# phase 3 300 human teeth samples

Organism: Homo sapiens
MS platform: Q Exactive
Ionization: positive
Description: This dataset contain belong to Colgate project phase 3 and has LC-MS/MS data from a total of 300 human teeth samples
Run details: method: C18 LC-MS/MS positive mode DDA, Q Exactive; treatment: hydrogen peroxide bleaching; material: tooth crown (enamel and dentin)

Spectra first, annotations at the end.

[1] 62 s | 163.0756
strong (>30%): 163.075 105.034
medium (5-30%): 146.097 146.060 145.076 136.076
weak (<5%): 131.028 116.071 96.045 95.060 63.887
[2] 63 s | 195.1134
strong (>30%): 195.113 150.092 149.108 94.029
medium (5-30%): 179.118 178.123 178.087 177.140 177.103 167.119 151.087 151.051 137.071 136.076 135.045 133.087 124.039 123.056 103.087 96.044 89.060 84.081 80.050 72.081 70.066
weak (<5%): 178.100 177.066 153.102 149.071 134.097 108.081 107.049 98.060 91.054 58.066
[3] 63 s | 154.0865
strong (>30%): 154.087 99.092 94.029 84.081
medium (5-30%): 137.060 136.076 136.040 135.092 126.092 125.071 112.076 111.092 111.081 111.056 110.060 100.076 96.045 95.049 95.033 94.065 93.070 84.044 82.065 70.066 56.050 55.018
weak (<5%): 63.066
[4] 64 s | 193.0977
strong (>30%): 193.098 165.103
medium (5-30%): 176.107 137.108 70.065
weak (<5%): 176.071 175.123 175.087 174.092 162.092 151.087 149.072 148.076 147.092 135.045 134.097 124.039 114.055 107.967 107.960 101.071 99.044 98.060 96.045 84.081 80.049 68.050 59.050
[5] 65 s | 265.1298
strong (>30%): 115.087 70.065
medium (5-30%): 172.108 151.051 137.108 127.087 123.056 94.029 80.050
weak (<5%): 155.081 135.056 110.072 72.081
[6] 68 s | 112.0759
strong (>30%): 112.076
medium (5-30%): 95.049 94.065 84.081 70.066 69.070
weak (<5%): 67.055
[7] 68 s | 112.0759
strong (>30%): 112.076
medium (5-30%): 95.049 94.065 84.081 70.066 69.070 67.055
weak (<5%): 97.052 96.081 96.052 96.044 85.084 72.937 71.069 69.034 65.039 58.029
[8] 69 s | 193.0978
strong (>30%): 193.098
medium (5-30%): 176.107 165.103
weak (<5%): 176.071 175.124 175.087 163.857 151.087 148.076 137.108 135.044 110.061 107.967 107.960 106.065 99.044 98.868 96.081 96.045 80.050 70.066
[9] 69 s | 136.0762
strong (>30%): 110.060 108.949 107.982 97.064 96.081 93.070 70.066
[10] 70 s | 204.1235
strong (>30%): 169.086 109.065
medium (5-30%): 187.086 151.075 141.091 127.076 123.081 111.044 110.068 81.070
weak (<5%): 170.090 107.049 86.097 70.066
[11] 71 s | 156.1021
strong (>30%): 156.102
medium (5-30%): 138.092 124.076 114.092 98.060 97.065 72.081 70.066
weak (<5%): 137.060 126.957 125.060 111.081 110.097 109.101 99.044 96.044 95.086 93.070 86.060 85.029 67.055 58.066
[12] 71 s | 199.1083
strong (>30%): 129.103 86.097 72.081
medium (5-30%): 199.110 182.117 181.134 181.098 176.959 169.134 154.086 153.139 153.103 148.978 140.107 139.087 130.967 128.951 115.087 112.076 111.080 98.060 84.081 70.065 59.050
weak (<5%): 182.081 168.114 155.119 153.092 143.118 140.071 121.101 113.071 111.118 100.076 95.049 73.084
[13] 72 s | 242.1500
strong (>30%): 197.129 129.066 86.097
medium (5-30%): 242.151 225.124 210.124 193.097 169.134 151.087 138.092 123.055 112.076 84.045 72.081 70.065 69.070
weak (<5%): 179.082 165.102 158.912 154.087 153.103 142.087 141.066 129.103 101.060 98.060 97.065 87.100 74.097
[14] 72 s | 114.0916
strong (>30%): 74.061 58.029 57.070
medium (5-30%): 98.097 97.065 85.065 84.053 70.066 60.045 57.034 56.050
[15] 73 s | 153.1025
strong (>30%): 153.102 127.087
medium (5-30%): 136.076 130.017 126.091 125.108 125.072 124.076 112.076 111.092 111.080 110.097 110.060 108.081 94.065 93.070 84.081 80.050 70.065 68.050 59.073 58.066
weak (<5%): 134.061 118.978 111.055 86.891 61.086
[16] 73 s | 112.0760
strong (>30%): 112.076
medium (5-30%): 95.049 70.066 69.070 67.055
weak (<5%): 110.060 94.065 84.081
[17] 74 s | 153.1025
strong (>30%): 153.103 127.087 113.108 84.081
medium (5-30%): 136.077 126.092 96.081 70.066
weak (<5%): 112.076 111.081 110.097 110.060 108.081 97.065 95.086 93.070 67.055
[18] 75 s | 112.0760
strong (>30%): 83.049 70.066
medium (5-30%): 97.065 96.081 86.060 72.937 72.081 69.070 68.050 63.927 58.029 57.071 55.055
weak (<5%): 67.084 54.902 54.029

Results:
1 (163.0756): The ion is C10H11O2+. May be an in-source fragment. Estimated probability 1.00.
Peaks:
  163.075 = precursor
  105.034 = C7H5O+ (C3H6O lost)
2 (195.1134): The ion is C10H15N2O2+. Estimated probability 0.91.
Peaks:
  195.113 = precursor
  178.087 = C10H12NO2+ (NH3 lost)
  177.103 = C10H13N2O+ (H2O lost)
  167.119 = C9H15N2O+ (CO lost)
  153.102 = C8H13N2O+ (C2H2O lost)
  151.087 = C8H11N2O+ (C2H4O lost)
  151.051 = C7H7N2O2+ (C3H8 lost)
  150.092 = C9H12NO+ (CH3NO lost)
  149.108 = C9H13N2+ (CH2O2 lost)
  149.071 = C8H9N2O+ (C2H6O lost)
  137.071 = C7H9N2O+ (C3H6O lost)
  136.076 = C8H10NO+ (C2H5NO lost)
  135.045 = C8H7O2+ (C2H8N2 lost)
  134.097 = C9H12N+ (CH3NO2 lost)
  124.039 = C6H6NO2+ (C4H9N lost)
  123.056 = C6H7N2O+ (C4H8O lost)
  108.081 = C7H10N+ (C3H5NO2 lost)
  107.049 = C7H7O+ (C3H8N2O lost)
  103.087 = C4H11N2O+ (C6H4O lost)
  98.060 = C5H8NO+ (C5H7NO lost)
  96.044 = C5H6NO+ (C5H9NO lost)
  94.029 = C5H4NO+ (C5H11NO lost)
  91.054 = C7H7+ (C3H8N2O2 lost)
  84.081 = C5H10N+ (C5H5NO2 lost)
  80.050 = C5H6N+ (C5H9NO2 lost)
  72.081 = C4H10N+ (C6H5NO2 lost)
  70.066 = C4H8N+ (C6H7NO2 lost)
  58.066 = C3H8N+ (C7H7NO2 lost)
3 (154.0865): The ion is C8H12NO2+.
Peaks:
  154.087 = precursor
  137.060 = C8H9O2+ (NH3 lost)
  136.076 = C8H10NO+ (H2O lost)
  126.092 = C7H12NO+ (CO lost)
  112.076 = C6H10NO+ (C2H2O lost)
  111.081 = C7H11O+ (HNCO lost)
  110.060 = C6H8NO+ (C2H4O lost)
  100.076 = C5H10NO+ (C3H2O lost)
  96.045 = C5H6NO+ (C3H6O lost)
  95.049 = C6H7O+ (C2H5NO lost)
  94.065 = C6H8N+ (C2H4O2 lost)
  94.029 = C5H4NO+ (C3H8O lost)
  93.070 = C7H9+ (CH3NO2 lost)
  84.081 = C5H10N+ (C3H2O2 lost)
  84.044 = C4H6NO+ (C4H6O lost)
  82.065 = C5H8N+ (C3H4O2 lost)
  70.066 = C4H8N+ (C4H4O2 lost)
  56.050 = C3H6N+ (C5H6O2 lost)
  55.018 = C3H3O+ (C5H9NO lost)
4 (193.0977): Ion formula probably C10H13N2O2+.
Peaks:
  193.098 = precursor
  176.071 = C10H10NO2+ (NH3 lost)
  175.087 = C10H11N2O+ (H2O lost)
  165.103 = C9H13N2O+ (CO lost)
  151.087 = C8H11N2O+ (C2H2O lost)
  149.072 = C8H9N2O+ (C2H4O lost)
  148.076 = C9H10NO+ (CH3NO lost)
  137.108 = C8H13N2+ (C2O2 lost)
  135.045 = C8H7O2+ (C2H6N2 lost)
  134.097 = C9H12N+ (CHNO2 lost)
  114.055 = C5H8NO2+ (C5H5N lost)
  98.060 = C5H8NO+ (C5H5NO lost)
  96.045 = C5H6NO+ (C5H7NO lost)
  84.081 = C5H10N+ (C5H3NO2 lost)
  70.065 = C4H8N+ (C6H5NO2 lost)
  68.050 = C4H6N+ (C6H7NO2 lost)
  59.050 = C3H7O+ (C7H6N2O lost)
Candidates, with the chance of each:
  0.13 O=C1C2CCCN2C(=O)C2=CCCN12 as [M+H]+ (in silico)
  0.04 Pelopurin A, O=C1C2CCCN2C(=O)C2(O)CCCN12 as [M+H-H2O]+
  0.83 something else
5 (265.1298): Ion C12H17N4O3+, likely [M+H]+ of C12H16N4O3; structure open. Estimated probability 0.96.
Peaks:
  172.108 = C7H14N3O2+ (C5H3NO lost)
  155.081 = C7H11N2O2+ (C5H6N2O lost)
  151.051 = C7H7N2O2+ (C5H10N2O lost)
  137.108 = C8H13N2+ (C4H4N2O3 lost)
  127.087 = C6H11N2O+ (C6H6N2O2 lost)
  123.056 = C6H7N2O+ (C6H10N2O2 lost)
  115.087 = C5H11N2O+ (C7H6N2O2 lost)
  94.029 = C5H4NO+ (C7H13N3O2 lost)
  80.050 = C5H6N+ (C7H11N3O3 lost)
  70.065 = C4H8N+ (C8H9N3O3 lost)
6 (112.0759): The ion is C6H10NO+. Estimated probability 1.00.
Peaks:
  112.076 = precursor
  95.049 = C6H7O+ (NH3 lost)
  94.065 = C6H8N+ (H2O lost)
  84.081 = C5H10N+ (CO lost)
  70.066 = C4H8N+ (C2H2O lost)
  69.070 = C5H9+ (HNCO lost)
  67.055 = C5H7+ (CH3NO lost)
7 (112.0759): The ion is C6H10NO+.
Peaks:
  112.076 = precursor
  95.049 = C6H7O+ (NH3 lost)
  94.065 = C6H8N+ (H2O lost)
  84.081 = C5H10N+ (CO lost)
  70.066 = C4H8N+ (C2H2O lost)
  69.070 = C5H9+ (HNCO lost)
  69.034 = C4H5O+ (C2H5N lost)
  67.055 = C5H7+ (CH3NO lost)
  58.029 = C2H4NO+ (C4H6 lost)
8 (193.0978): The ion is C10H13N2O2+. Estimated probability 0.90.
Peaks:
  193.098 = precursor
  176.071 = C10H10NO2+ (NH3 lost)
  175.087 = C10H11N2O+ (H2O lost)
  165.103 = C9H13N2O+ (CO lost)
  151.087 = C8H11N2O+ (C2H2O lost)
  148.076 = C9H10NO+ (CH3NO lost)
  137.108 = C8H13N2+ (C2O2 lost)
  135.044 = C8H7O2+ (C2H6N2 lost)
  110.061 = C6H8NO+ (C4H5NO lost)
  106.065 = C7H8N+ (C3H5NO2 lost)
  99.044 = C5H7O2+ (C5H6N2 lost)
  96.081 = C6H10N+ (C4H3NO2 lost)
  96.045 = C5H6NO+ (C5H7NO lost)
  80.050 = C5H6N+ (C5H7NO2 lost)
  70.066 = C4H8N+ (C6H5NO2 lost)
9 (136.0762): The ion is C8H10NO+. Estimated probability 0.95.
Peaks:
  110.060 = C6H8NO+ (C2H2 lost)
  97.064 = C6H9O+ (C2HN lost)
  93.070 = C7H9+ (HNCO lost)
  70.066 = C4H8N+ (C4H2O lost)
10 (204.1235): The ion is C9H18NO4+. Class: Lactones.
Peaks:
  169.086 = C9H13O3+ (H2O + NH3 lost)
  151.075 = C9H11O2+ (2 H2O + NH3 lost)
  141.091 = C8H13O2+ (CH5NO2 lost)
  127.076 = C7H11O2+ (C2H7NO2 lost)
  123.081 = C8H11O+ (CH7NO3 lost)
  111.044 = C6H7O2+ (C3H11NO2 lost)
  109.065 = C7H9O+ (C2H9NO3 lost)
  107.049 = C7H7O+ (C2H11NO3 lost)
  81.070 = C6H9+ (C3H9NO4 lost)
11 (156.1021): The ion is C8H14NO2+. Estimated probability 1.00.
Peaks:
  156.102 = precursor
  138.092 = C8H12NO+ (H2O lost)
  125.060 = C7H9O2+ (CH5N lost)
  124.076 = C7H10NO+ (CH4O lost)
  114.092 = C6H12NO+ (C2H2O lost)
  111.081 = C7H11O+ (CH3NO lost)
  110.097 = C7H12N+ (CH2O2 lost)
  99.044 = C5H7O2+ (C3H7N lost)
  98.060 = C5H8NO+ (C3H6O lost)
  97.065 = C6H9O+ (C2H5NO lost)
  96.044 = C5H6NO+ (C3H8O lost)
  95.086 = C7H11+ (CH3NO2 lost)
  93.070 = C7H9+ (CH5NO2 lost)
  86.060 = C4H8NO+ (C4H6O lost)
  85.029 = C4H5O2+ (C4H9N lost)
  72.081 = C4H10N+ (C4H4O2 lost)
  70.066 = C4H8N+ (C4H6O2 lost)
  67.055 = C5H7+ (C3H7NO2 lost)
  58.066 = C3H8N+ (C5H6O2 lost)
12 (199.1083): The ion is C9H15N2O3+. Class: Carboxylic acids and derivatives. Estimated probability 1.00.
Peaks:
  199.110 = precursor
  182.081 = C9H12NO3+ (NH3 lost)
  181.098 = C9H13N2O2+ (H2O lost)
  155.119 = C8H15N2O+ (CO2 lost)
  154.086 = C8H12NO2+ (CH3NO lost)
  153.103 = C8H13N2O+ (CH2O2 lost)
  143.118 = C7H15N2O+ (C2O2 lost)
  140.107 = C8H14NO+ (CHNO2 lost)
  140.071 = C7H10NO2+ (C2H5NO lost)
  139.087 = C7H11N2O+ (C2H4O2 lost)
  129.103 = C6H13N2O+ (C3H2O2 lost)
  115.087 = C5H11N2O+ (C4H4O2 lost)
  113.071 = C5H9N2O+ (C4H6O2 lost)
  112.076 = C6H10NO+ (C3H5NO2 lost)
  111.080 = C7H11O+ (C2H4N2O2 lost)
  100.076 = C5H10NO+ (C4H5NO2 lost)
  98.060 = C5H8NO+ (C4H7NO2 lost)
  95.049 = C6H7O+ (C3H8N2O2 lost)
  86.097 = C5H12N+ (C4H3NO3 lost)
  84.081 = C5H10N+ (C4H5NO3 lost)
  72.081 = C4H10N+ (C5H5NO3 lost)
  70.065 = C4H8N+ (C5H7NO3 lost)
  59.050 = C3H7O+ (C6H8N2O2 lost)
13 (242.1500): Ion C11H20N3O3+, likely [M+H]+ of C11H19N3O3; structure open. Class: Carboxylic acids and derivatives. Estimated probability 0.71.
Peaks:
  242.151 = precursor
  225.124 = C11H17N2O3+ (NH3 lost)
  210.124 = C10H16N3O2+ (CH4O lost)
  197.129 = C10H17N2O2+ (CH3NO lost)
  193.097 = C10H13N2O2+ (CH7NO lost)
  169.134 = C9H17N2O+ (C2H3NO2 lost)
  165.102 = C9H13N2O+ (C2H7NO2 lost)
  151.087 = C8H11N2O+ (C3H9NO2 lost)
  141.066 = C6H9N2O2+ (C5H11NO lost)
  138.092 = C8H12NO+ (C3H8N2O2 lost)
  129.103 = C6H13N2O+ (C5H7NO2 lost)
  129.066 = C5H9N2O2+ (C6H11NO lost)
  123.055 = C6H7N2O+ (C5H13NO2 lost)
  112.076 = C6H10NO+ (C5H10N2O2 lost)
  101.060 = C5H9O2+ (C6H11N3O lost)
  98.060 = C5H8NO+ (C6H12N2O2 lost)
  86.097 = C5H12N+ (C6H8N2O3 lost)
  84.045 = C4H6NO+ (C7H14N2O2 lost)
  72.081 = C4H10N+ (C7H10N2O3 lost)
  70.065 = C4H8N+ (C7H12N2O3 lost)
  69.070 = C5H9+ (C6H11N3O3 lost)
Candidates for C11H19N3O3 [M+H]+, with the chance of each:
  0.50 CC(C)CC1NC(=O)C(CCC(N)=O)NC1=O
  0.14 CC(C)CC(NC(=O)C1CCC(=O)N1)C(N)=O
  0.36 something else
14 (114.0916): The ion is C6H12NO+. Estimated probability 1.00.
Peaks:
  97.065 = C6H9O+ (NH3 lost)
  85.065 = C5H9O+ (CH3N lost)
  74.061 = C3H8NO+ (C3H4 lost)
  70.066 = C4H8N+ (C2H4O lost)
  60.045 = C2H6NO+ (C4H6 lost)
  58.029 = C2H4NO+ (C4H8 lost)
  57.070 = C4H9+ (C2H3NO lost)
  57.034 = C3H5O+ (C3H7N lost)
  56.050 = C3H6N+ (C3H6O lost)
15 (153.1025): The ion is C8H13N2O+. Estimated probability 0.97.
Peaks:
  153.102 = precursor
  136.076 = C8H10NO+ (NH3 lost)
  127.087 = C6H11N2O+ (C2H2 lost)
  126.091 = C7H12NO+ (HCN lost)
  125.108 = C7H13N2+ (CO lost)
  125.072 = C6H9N2O+ (C2H4 lost)
  124.076 = C7H10NO+ (CH3N lost)
  112.076 = C6H10NO+ (C2H3N lost)
  111.092 = C6H11N2+ (C2H2O lost)
  111.080 = C7H11O+ (CH2N2 lost)
  111.055 = C5H7N2O+ (C3H6 lost)
  110.097 = C7H12N+ (HNCO lost)
  110.060 = C6H8NO+ (C2H5N lost)
  108.081 = C7H10N+ (CH3NO lost)
  94.065 = C6H8N+ (C2H5NO lost)
  93.070 = C7H9+ (CH4N2O lost)
  84.081 = C5H10N+ (C3H3NO lost)
  80.050 = C5H6N+ (C3H7NO lost)
  70.065 = C4H8N+ (C4H5NO lost)
  68.050 = C4H6N+ (C4H7NO lost)
  58.066 = C3H8N+ (C5H5NO lost)
16 (112.0760): The ion is C6H10NO+. Estimated probability 1.00.
Peaks:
  112.076 = precursor
  95.049 = C6H7O+ (NH3 lost)
  94.065 = C6H8N+ (H2O lost)
  84.081 = C5H10N+ (CO lost)
  70.066 = C4H8N+ (C2H2O lost)
  69.070 = C5H9+ (HNCO lost)
  67.055 = C5H7+ (CH3NO lost)
17 (153.1025): Ion formula probably C8H13N2O+.
Peaks:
  153.103 = precursor
  136.077 = C8H10NO+ (NH3 lost)
  127.087 = C6H11N2O+ (C2H2 lost)
  126.092 = C7H12NO+ (HCN lost)
  112.076 = C6H10NO+ (C2H3N lost)
  96.081 = C6H10N+ (C2H3NO lost)
  93.070 = C7H9+ (CH4N2O lost)
  84.081 = C5H10N+ (C3H3NO lost)
  70.066 = C4H8N+ (C4H5NO lost)
18 (112.0760): The ion is C6H10NO+. Estimated probability 1.00.
Peaks:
  86.060 = C4H8NO+ (C2H2 lost)
  83.049 = C5H7O+ (CH3N lost)
  70.066 = C4H8N+ (C2H2O lost)
  69.070 = C5H9+ (HNCO lost)
  68.050 = C4H6N+ (C2H4O lost)
  58.029 = C2H4NO+ (C4H6 lost)
  57.071 = C4H9+ (C2HNO lost)
  55.055 = C4H7+ (C2H3NO lost)
Candidates, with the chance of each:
  0.11 3-methyl-N-methylidenebut-2-enamide, C=NC(=O)C=C(C)C as [M+H]+
  0.04 N-(hydroxymethyl)-3-methylbut-2-enamide, CC(C)=CC(=O)NCO as [M+H-H2O]+
  0.85 something else
